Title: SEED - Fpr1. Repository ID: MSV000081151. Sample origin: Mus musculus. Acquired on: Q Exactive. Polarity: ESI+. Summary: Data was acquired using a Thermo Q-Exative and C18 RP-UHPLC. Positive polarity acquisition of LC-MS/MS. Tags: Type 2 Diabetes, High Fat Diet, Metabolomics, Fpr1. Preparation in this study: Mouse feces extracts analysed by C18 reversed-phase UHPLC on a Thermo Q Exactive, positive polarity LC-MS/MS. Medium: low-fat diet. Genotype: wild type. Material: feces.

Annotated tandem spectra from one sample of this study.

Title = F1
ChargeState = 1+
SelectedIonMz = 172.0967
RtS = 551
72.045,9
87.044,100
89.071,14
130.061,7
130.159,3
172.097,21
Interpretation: The ion is C8H14NO3+. Estimated probability 0.91.

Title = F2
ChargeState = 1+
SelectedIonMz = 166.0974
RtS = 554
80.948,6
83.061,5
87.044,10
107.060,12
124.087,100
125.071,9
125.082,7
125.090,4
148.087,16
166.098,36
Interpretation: Likely formula C8H11N3O ([M+H]+, ion C8H12N3O+). Estimated probability 0.89.

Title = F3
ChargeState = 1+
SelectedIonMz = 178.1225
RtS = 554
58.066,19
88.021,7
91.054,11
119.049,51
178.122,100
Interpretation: The ion is C11H16NO+. Likely class: Benzene and substituted derivatives. Estimated probability 1.00.
Possible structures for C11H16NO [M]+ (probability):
  (3-formylphenyl)methyl-trimethylazanium, C[N+](C)(C)Cc1cccc(C=O)c1 34%
  (2-formylphenyl)methyl-trimethylazanium, C[N+](C)(C)Cc1ccccc1C=O 27%
  trimethyl(phenacyl)azanium, C[N+](C)(C)CC(=O)c1ccccc1 16%
  (4-formylphenyl)methyl-trimethylazanium, C[N+](C)(C)Cc1ccc(C=O)cc1 4%
  not listed 19%

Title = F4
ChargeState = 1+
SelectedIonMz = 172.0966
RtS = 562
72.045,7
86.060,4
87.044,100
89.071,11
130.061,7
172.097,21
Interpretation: The ion is C8H14NO3+. May be an in-source fragment. Estimated probability 0.91.

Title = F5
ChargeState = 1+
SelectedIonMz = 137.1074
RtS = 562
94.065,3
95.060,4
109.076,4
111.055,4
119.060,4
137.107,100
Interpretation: Likely formula C8H12N2 ([M+H]+, ion C8H13N2+). Estimated probability 0.92.
Possible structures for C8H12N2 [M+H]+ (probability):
  4-cyclobutyl-1-methylpyrazole, Cn1cc(C2CCC2)cn1 25%
  6,7,8,9-tetrahydro-4H-pyrido[1,2-a]pyrimidine, C1=CN=C2CCCCN2C1 13%
  2-Methyl-3-propylpyrazine, CCCc1nccnc1C 12%
  1-methyl-4-(2-methylcyclopropyl)imidazole, CC1CC1c1cn(C)cn1 4%
  not listed 46%

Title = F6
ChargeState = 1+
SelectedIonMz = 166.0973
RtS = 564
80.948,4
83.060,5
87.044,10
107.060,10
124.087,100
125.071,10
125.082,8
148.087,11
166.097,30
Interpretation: Main product ions: 148.087 C8H10N3+, 124.087 C6H10N3+. The ion is C8H12N3O+. Estimated probability 1.00.

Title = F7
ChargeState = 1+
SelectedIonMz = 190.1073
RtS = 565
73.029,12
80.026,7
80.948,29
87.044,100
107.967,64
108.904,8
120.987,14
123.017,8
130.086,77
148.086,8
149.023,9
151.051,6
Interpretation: Peaks explained: 130.086 C6H12NO2+, 87.044 C4H7O2+, 73.029 C3H5O2+. The ion is C8H16NO4+. Estimated probability 0.97.
